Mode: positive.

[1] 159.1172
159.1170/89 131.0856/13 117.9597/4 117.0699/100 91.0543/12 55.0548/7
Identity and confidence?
The ion is C12H15+. May be an in-source fragment. (p = 0.99). Eluted at 199 s.
Assigned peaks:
55.0548: C4H7+
91.0543: C7H7+ (loss of C5H8)
117.0699: C9H9+ (loss of C3H6)
131.0856: C10H11+ (loss of C2H4)
159.1170: precursor

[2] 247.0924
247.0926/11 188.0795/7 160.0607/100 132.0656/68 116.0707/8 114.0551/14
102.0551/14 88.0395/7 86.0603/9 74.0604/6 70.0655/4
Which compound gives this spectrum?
The ion is C9H15N2O6+. Likely class: Carboxylic acids and derivatives. (p = 1.00). Eluted at 24 s.
Assigned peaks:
70.0655: C4H8N+
74.0604: C3H8NO+
86.0603: C4H8NO+
88.0395: C3H6NO2+
102.0551: C4H8NO2+
114.0551: C5H8NO2+
116.0707: C5H10NO2+
132.0656: C5H10NO3+
160.0607: C6H10NO4+ (loss of C3H5NO2)
247.0926: precursor
Possible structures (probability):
17% O=C(O)CN(CO)CCN(CC(=O)O)CC(=O)O as [M+H-H2O]+
6% C=[N+](CCN(CC(=O)O)CC(=O)O)CC(=O)O as [M]+
77% other

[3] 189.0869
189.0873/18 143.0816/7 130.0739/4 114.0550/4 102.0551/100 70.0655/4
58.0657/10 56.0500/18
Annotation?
The ion is C7H13N2O4+. May be an in-source fragment. (p = 1.00). Eluted at 23 s.
Assigned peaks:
56.0500: C3H6N+
58.0657: C3H8N+
70.0655: C4H8N+
102.0551: C4H8NO2+ (loss of C3H5NO2)
114.0550: C5H8NO2+ (loss of C2H5NO2)
143.0816: C6H11N2O2+ (loss of CH2O2)
189.0873: precursor

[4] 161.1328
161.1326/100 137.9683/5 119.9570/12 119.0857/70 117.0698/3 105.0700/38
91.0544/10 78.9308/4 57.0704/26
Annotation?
The ion is C12H17+. (p = 1.00). Eluted at 288 s.
Assigned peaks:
57.0704: C4H9+
91.0544: C7H7+ (loss of C5H10)
105.0700: C8H9+ (loss of C4H8)
117.0698: C9H9+ (loss of C3H8)
119.0857: C9H11+ (loss of C3H6)
161.1326: precursor
Possible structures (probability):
37% 1-[4-(2-methylpropyl)phenyl]ethan-1-ol, CC(C)Cc1ccc(C(C)O)cc1 as [M+H-H2O]+
3% 1-ethenyl-4-(2-methylpropyl)benzene, C=Cc1ccc(CC(C)C)cc1 as [M+H]+
60% other

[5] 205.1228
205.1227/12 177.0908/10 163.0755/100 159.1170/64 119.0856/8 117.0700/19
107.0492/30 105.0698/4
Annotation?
The ion is C13H17O2+. Likely class: Phenylpropanoic acids. (p = 1.00). Eluted at 199 s.
Assigned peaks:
105.0698: C8H9+
107.0492: C7H7O+ (loss of C6H10O)
117.0700: C9H9+ (loss of C4H8O2)
119.0856: C9H11+ (loss of C4H6O2)
159.1170: C12H15+ (loss of CH2O2)
163.0755: C10H11O2+ (loss of C3H6)
177.0908: C11H13O2+ (loss of C2H4)
205.1227: precursor

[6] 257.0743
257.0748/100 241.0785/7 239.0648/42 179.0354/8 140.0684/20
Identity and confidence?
The ion is C8H14N2NaO6+. This ion alone may not settle the call. (p = 0.95). Eluted at 37 s.
Assigned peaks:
140.0684: C5H11NNaO2+
239.0648: C8H12N2NaO5+ (loss of H2O)
257.0748: precursor

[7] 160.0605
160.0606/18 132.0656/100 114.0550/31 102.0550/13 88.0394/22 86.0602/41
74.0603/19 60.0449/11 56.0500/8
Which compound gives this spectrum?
The ion is C6H10NO4+. Likely class: Carboxylic acids and derivatives. May be an in-source fragment. (p = 1.00). Eluted at 22 s.
Assigned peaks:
56.0500: C3H6N+
60.0449: C2H6NO+
74.0603: C3H8NO+ (loss of C3H2O3)
86.0602: C4H8NO+ (loss of C2H2O3)
88.0394: C3H6NO2+ (loss of C3H4O2)
102.0550: C4H8NO2+ (loss of C2H2O2)
114.0550: C5H8NO2+ (loss of CH2O2)
132.0656: C5H10NO3+ (loss of CO)
160.0606: precursor

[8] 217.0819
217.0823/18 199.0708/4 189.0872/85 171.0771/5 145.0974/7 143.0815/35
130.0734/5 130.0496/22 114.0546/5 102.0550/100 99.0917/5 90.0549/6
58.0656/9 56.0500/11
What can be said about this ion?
Ion C8H13N2O5+, likely [M+H]+ of C8H12N2O5; structure open. (p = 0.80). Eluted at 29 s.
Assigned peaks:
56.0500: C3H6N+
58.0656: C3H8N+
90.0549: C3H8NO2+
99.0917: C5H11N2+
102.0550: C4H8NO2+
114.0546: C5H8NO2+
130.0496: C5H8NO3+ (loss of C3H5NO2)
143.0815: C6H11N2O2+ (loss of C2H2O3)
145.0974: C6H13N2O2+ (loss of C2O3)
171.0771: C7H11N2O3+ (loss of CH2O2)
189.0872: C7H13N2O4+ (loss of CO)
199.0708: C8H11N2O4+ (loss of H2O)
217.0823: precursor
Possible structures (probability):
29% 2-[4-(carboxymethyl)-3-oxopiperazin-1-yl]acetic acid, O=C(O)CN1CCN(CC(=O)O)C(=O)C1 as [M+H]+
18% Ethylenediaminetriacetic acid, O=C(O)CNCCN(CC(=O)O)CC(=O)O as [M+H-H2O]+
53% other

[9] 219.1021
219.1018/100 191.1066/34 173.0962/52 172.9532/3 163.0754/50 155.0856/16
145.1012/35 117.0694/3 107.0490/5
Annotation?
The ion is C13H15O3+. (p = 1.00). Eluted at 204 s.
Assigned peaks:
107.0490: C7H7O+
117.0694: C9H9+
145.1012: C11H13+ (loss of C2H2O3)
155.0856: C12H11+ (loss of CH2O2 + H2O)
163.0754: C10H11O2+ (loss of C3H4O)
173.0962: C12H13O+ (loss of CH2O2)
191.1066: C12H15O2+ (loss of CO)
219.1018: precursor
Possible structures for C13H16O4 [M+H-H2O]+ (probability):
30% Ibuprofen carboxy acid, CC(Cc1ccc(C(C)C(=O)O)cc1)C(=O)O
70% other

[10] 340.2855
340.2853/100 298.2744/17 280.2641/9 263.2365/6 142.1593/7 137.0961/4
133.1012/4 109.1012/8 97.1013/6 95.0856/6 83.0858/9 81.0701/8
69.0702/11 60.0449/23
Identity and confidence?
The ion is C20H38NO3+. (p = 1.00). Eluted at 360 s.
Assigned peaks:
60.0449: C2H6NO+
69.0702: C5H9+
81.0701: C6H9+
83.0858: C6H11+
95.0856: C7H11+
97.1013: C7H13+
109.1012: C8H13+
133.1012: C10H13+
137.0961: C9H13O+
142.1593: C9H20N+
263.2365: C18H31O+ (loss of C2H7NO2)
280.2641: C18H34NO+ (loss of C2H4O2)
298.2744: C18H36NO2+ (loss of C2H2O)
340.2853: precursor

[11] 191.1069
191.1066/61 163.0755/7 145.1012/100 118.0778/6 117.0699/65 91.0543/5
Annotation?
The ion is C12H15O2+. May be an in-source fragment. (p = 1.00). Eluted at 204 s.
Assigned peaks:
91.0543: C7H7+
117.0699: C9H9+ (loss of C3H6O2)
145.1012: C11H13+ (loss of CH2O2)
163.0755: C10H11O2+ (loss of C2H4)
191.1066: precursor

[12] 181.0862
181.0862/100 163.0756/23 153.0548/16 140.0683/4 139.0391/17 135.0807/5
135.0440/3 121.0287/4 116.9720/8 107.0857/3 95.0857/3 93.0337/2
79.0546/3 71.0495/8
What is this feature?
The ion is C10H13O3+. (p = 1.00). Eluted at 230 s.
Assigned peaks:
71.0495: C4H7O+
79.0546: C6H7+
93.0337: C6H5O+ (loss of C4H8O2)
95.0857: C7H11+ (loss of C3H2O3)
107.0857: C8H11+ (loss of C2H2O3)
121.0287: C7H5O2+ (loss of C3H8O)
135.0440: C8H7O2+ (loss of C2H6O)
135.0807: C9H11O+ (loss of CH2O2)
139.0391: C7H7O3+ (loss of C3H6)
153.0548: C8H9O3+ (loss of C2H4)
163.0756: C10H11O2+ (loss of H2O)
181.0862: precursor

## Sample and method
Acquired on: Q Exactive
Run type: blank
Project: Pilot Data - Human Rheumatoid arthritis
Keywords: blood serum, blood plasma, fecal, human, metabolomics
